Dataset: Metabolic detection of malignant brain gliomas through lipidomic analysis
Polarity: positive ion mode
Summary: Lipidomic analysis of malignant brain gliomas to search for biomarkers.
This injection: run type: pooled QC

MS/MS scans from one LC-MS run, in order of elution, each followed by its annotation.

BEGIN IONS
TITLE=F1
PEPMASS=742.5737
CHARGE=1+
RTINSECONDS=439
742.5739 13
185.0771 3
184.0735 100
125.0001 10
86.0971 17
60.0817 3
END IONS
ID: Lipid: PC O-34:3 (C42H80NO7P, [M+H]+).
Peaks: 742.5739: C42H81NO7P+ precursor; 184.0735: C5H15NO4P+; 125.0001: C2H6O4P+; 86.0971: C5H12N+

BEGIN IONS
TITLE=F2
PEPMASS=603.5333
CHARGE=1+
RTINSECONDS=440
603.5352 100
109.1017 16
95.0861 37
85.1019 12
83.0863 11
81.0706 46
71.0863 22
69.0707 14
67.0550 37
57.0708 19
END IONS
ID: Ion C39H71O4+, likely [M+H-H2O]+ of C39H72O5; structure open. Likely class: Glycerolipids.
Peaks: 603.5352: C39H71O4+ precursor; 109.1017: C8H13+; 95.0861: C7H11+; 85.1019: C6H13+; 83.0863: C6H11+; 81.0706: C6H9+; 71.0863: C5H11+; 69.0707: C5H9+; 67.0550: C5H7+; 57.0708: C4H9+

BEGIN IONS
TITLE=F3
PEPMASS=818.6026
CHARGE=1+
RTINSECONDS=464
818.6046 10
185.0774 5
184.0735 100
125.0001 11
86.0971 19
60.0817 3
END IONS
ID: Lipid: PC O-40:7 (C48H84NO7P, [M+H]+). Only the total of carbons and double bonds is known.
Peaks: 818.6046: C48H85NO7P+ precursor; 184.0735: C5H15NO4P+; 125.0001: C2H6O4P+; 86.0971: C5H12N+

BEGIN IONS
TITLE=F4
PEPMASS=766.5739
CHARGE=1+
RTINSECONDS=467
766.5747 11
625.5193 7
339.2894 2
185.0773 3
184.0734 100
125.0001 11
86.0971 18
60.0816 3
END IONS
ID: [M+H]+ of PC O-36:5, C44H80NO7P (rule-based lipid annotation).
Peaks: 766.5747: C44H81NO7P+ precursor; 184.0734: C5H15NO4P+; 125.0001: C2H6O4P+; 86.0971: C5H12N+

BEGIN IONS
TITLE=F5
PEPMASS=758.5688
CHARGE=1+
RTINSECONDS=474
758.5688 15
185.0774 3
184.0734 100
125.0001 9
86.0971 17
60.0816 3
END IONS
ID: [M+H]+ of PC 34:2, C42H80NO8P (rule-based lipid annotation).
Peaks: 758.5688: C42H81NO8P+ precursor; 184.0734: C5H15NO4P+; 125.0001: C2H6O4P+; 86.0971: C5H12N+

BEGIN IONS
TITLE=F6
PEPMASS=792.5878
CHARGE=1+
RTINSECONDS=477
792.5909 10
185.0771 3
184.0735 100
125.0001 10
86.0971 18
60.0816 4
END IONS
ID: [M+H]+ of PC O-38:6, C46H82NO7P (rule-based lipid annotation).
Peaks: 792.5909: C46H83NO7P+ precursor; 184.0735: C5H15NO4P+; 125.0001: C2H6O4P+; 86.0971: C5H12N+

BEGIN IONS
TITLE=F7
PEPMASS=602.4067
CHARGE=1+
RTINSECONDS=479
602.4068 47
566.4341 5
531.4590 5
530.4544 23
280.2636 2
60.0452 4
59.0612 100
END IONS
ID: Unassigned.

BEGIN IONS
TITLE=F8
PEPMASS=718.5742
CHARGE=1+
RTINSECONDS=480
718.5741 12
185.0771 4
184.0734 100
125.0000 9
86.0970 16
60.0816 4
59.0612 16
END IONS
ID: ether phosphatidylcholine; PC O-32:1; C40H80NO7P; [M+H]+.
Peaks: 718.5741: C40H81NO7P+ precursor; 184.0734: C5H15NO4P+; 125.0000: C2H6O4P+; 86.0970: C5H12N+

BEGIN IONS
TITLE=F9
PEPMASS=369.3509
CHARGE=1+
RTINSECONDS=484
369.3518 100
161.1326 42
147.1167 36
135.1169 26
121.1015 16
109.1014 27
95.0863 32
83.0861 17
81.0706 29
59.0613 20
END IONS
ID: The ion is C27H45+. Likely class: Steroids and steroid derivatives.
Peaks: 369.3518: C27H45+ precursor; 161.1326: C12H17+; 147.1167: C11H15+; 135.1169: C10H15+; 121.1015: C9H13+; 109.1014: C8H13+; 95.0863: C7H11+; 83.0861: C6H11+; 81.0706: C6H9+

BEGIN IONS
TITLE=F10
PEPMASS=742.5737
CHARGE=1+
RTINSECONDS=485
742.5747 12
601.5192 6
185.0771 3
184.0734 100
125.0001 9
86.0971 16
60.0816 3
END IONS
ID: ether phosphatidylcholine; PC O-34:3; C42H80NO7P; [M+H]+. Sum composition; the individual chains are not resolved.
Peaks: 742.5747: C42H81NO7P+ precursor; 601.5192: C39H69O4+ (loss of C3H12NO3P); 184.0734: C5H15NO4P+; 125.0001: C2H6O4P+; 86.0971: C5H12N+

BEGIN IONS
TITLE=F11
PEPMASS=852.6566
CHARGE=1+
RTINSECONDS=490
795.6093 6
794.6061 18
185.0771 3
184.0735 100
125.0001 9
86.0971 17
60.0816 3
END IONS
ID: No annotation.

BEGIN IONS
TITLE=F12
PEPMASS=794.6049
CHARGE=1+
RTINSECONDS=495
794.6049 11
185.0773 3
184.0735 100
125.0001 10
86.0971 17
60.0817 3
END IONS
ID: ether phosphatidylcholine; PC O-38:5; C46H84NO7P; [M+H]+. Only the total of carbons and double bonds is known.
Peaks: 794.6049: C46H85NO7P+ precursor; 184.0735: C5H15NO4P+; 125.0001: C2H6O4P+; 86.0971: C5H12N+

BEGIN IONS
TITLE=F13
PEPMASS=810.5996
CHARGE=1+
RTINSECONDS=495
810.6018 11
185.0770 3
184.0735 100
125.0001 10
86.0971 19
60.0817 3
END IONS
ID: Fragments are those of a phosphatidylcholine. Mass fits PC 38:4, C46H84NO8P, as [M+H]+.
Peaks: 810.6018: C46H85NO8P+ precursor; 184.0735: C5H15NO4P+; 125.0001: C2H6O4P+; 86.0971: C5H12N+

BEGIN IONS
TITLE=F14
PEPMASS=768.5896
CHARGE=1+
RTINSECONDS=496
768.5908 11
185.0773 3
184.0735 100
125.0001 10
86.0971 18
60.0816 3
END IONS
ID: [M+H]+ of PC O-36:4, C44H82NO7P (rule-based lipid annotation). Only the total of carbons and double bonds is known.
Peaks: 768.5908: C44H83NO7P+ precursor; 184.0735: C5H15NO4P+; 125.0001: C2H6O4P+; 86.0971: C5H12N+

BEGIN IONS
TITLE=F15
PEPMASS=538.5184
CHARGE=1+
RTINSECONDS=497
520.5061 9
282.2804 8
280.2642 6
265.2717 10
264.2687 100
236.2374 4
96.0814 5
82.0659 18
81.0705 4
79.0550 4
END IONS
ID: [M+H]+ of Cer 18:1;O2/16:0, C34H67NO3 (rule-based lipid annotation).
Peaks: 282.2804: C18H36NO+; 280.2642: C18H34NO+; 264.2687: C18H34N+; 236.2374: C16H30N+; 96.0814: C6H10N+; 82.0659: C5H8N+; 81.0705: C6H9+

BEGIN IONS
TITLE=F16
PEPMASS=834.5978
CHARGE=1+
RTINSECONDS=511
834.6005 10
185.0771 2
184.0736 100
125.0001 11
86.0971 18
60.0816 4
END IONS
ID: Level 3: PC 40:6 | C48H84NO8P | [M+H]+.
Peaks: 834.6005: C48H85NO8P+ precursor; 184.0736: C5H15NO4P+; 125.0001: C2H6O4P+; 86.0971: C5H12N+

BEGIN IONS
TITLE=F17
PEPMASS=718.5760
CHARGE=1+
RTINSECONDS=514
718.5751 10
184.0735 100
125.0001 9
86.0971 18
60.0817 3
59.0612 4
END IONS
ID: Level 3: PC O-32:1 | C40H80NO7P | [M+H]+. Only the total of carbons and double bonds is known.
Peaks: 718.5751: C40H81NO7P+ precursor; 184.0735: C5H15NO4P+; 125.0001: C2H6O4P+; 86.0971: C5H12N+

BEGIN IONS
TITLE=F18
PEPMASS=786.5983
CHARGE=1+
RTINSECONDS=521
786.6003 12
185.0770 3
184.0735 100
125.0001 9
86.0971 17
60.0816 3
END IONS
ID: phosphatidylcholine; PC 36:2; C44H84NO8P; [M+H]+. Sum composition; the individual chains are not resolved.
Peaks: 786.6003: C44H85NO8P+ precursor; 184.0735: C5H15NO4P+; 125.0001: C2H6O4P+; 86.0971: C5H12N+

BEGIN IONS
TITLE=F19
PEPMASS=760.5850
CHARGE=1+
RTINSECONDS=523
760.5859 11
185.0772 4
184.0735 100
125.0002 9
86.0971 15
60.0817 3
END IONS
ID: Lipid: PC 34:1 (C42H82NO8P, [M+H]+). Sum composition; the individual chains are not resolved.
Peaks: 760.5859: C42H83NO8P+ precursor; 184.0735: C5H15NO4P+; 125.0002: C2H6O4P+; 86.0971: C5H12N+

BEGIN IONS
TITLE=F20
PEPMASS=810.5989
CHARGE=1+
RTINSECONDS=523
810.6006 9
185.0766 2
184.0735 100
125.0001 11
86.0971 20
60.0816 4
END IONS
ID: Fragments are those of a phosphatidylcholine. Mass fits PC 38:4, C46H84NO8P, as [M+H]+.
Peaks: 810.6006: C46H85NO8P+ precursor; 184.0735: C5H15NO4P+; 125.0001: C2H6O4P+; 86.0971: C5H12N+; 60.0816: C3H10N+

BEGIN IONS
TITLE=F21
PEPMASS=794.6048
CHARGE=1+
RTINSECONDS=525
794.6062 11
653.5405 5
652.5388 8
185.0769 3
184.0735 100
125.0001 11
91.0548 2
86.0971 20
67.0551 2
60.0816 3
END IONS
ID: Lipid: PC O-38:5 (C46H84NO7P, [M+H]+). Only the total of carbons and double bonds is known.
Peaks: 794.6062: C46H85NO7P+ precursor; 184.0735: C5H15NO4P+; 125.0001: C2H6O4P+; 86.0971: C5H12N+

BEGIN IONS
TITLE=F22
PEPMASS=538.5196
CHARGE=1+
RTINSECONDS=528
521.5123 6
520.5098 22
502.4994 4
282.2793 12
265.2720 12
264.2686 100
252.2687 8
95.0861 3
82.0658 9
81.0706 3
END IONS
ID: [M+H]+ of Cer 18:1;O2/16:0, C34H67NO3 (rule-based lipid annotation). Double-bond positions are not determined.
Peaks: 520.5098: C34H66NO2+ (loss of H2O); 502.4994: C34H64NO+ (loss of 2 H2O); 282.2793: C18H36NO+; 264.2686: C18H34N+; 252.2687: C17H34N+; 82.0658: C5H8N+

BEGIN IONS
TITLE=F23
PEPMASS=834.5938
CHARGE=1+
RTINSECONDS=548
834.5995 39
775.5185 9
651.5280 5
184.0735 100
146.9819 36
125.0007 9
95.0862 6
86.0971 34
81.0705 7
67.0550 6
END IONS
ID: Lipid PC 40:6 (C48H84NO8P, [M+H]+); chains and positions are not fixed.
Peaks: 834.5995: C48H85NO8P+ precursor; 184.0735: C5H15NO4P+; 125.0007: C2H6O4P+; 95.0862: C7H11+; 86.0971: C5H12N+; 81.0705: C6H9+; 67.0550: C5H7+

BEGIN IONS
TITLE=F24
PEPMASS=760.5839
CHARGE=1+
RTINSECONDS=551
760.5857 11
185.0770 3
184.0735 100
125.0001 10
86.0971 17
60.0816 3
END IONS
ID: Fragments are those of a phosphatidylcholine. Mass fits PC 34:1, C42H82NO8P, as [M+H]+. Sum composition; the individual chains are not resolved.
Peaks: 760.5857: C42H83NO8P+ precursor; 184.0735: C5H15NO4P+; 125.0001: C2H6O4P+; 86.0971: C5H12N+

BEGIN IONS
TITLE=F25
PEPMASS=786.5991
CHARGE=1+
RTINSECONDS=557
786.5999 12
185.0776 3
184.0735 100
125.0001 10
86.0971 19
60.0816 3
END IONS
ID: phosphatidylcholine; PC 36:2; C44H84NO8P; [M+H]+.
Peaks: 786.5999: C44H85NO8P+ precursor; 184.0735: C5H15NO4P+; 125.0001: C2H6O4P+; 86.0971: C5H12N+

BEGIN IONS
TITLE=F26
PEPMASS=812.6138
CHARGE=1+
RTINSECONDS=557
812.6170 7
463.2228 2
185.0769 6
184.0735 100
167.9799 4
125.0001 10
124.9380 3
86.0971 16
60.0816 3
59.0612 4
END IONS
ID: Fragments are those of a phosphatidylcholine. Mass fits PC 38:3, C46H86NO8P, as [M+H]+. Only the total of carbons and double bonds is known.
Peaks: 812.6170: C46H87NO8P+ precursor; 184.0735: C5H15NO4P+; 125.0001: C2H6O4P+; 86.0971: C5H12N+

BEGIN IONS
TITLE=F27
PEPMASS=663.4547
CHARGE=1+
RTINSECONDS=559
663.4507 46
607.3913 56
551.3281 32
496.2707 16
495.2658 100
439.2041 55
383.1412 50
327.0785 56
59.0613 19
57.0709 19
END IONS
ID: [M+H]+ of C42H63O4P. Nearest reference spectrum Tris(2,4-di-tert-butylphenyl)phosphate, CC(C)(C)c1ccc(OP(=O)(Oc2ccc(C(C)(C)C)cc2C(C)(C)C)Oc2ccc(C(C)(C)C)cc2C(C)(C)C)c(C(C)(C)C)c1; the fit is partial, so an isomer is as likely. Belongs to Organic phosphoric acids and derivatives.
Peaks: 663.4507: C42H64O4P+ precursor; 607.3913: C38H56O4P+ (loss of C4H8); 551.3281: C34H48O4P+ (loss of C8H16); 495.2658: C30H40O4P+ (loss of C12H24); 439.2041: C26H32O4P+; 383.1412: C22H24O4P+; 327.0785: C18H16O4P+

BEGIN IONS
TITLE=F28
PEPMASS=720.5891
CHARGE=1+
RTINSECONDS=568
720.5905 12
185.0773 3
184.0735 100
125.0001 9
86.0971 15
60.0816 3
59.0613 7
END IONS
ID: [M+H]+ of PC O-32:0, C40H82NO7P (rule-based lipid annotation). Only the total of carbons and double bonds is known.
Peaks: 720.5905: C40H83NO7P+ precursor; 184.0735: C5H15NO4P+; 125.0001: C2H6O4P+; 86.0971: C5H12N+

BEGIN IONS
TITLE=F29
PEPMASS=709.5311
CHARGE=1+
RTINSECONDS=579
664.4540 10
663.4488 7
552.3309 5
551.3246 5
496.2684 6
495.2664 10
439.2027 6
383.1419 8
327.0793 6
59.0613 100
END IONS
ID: No annotation.

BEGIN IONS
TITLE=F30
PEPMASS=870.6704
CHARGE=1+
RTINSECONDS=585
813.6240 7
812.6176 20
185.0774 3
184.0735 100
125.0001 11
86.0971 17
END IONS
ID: No confident match or formula.
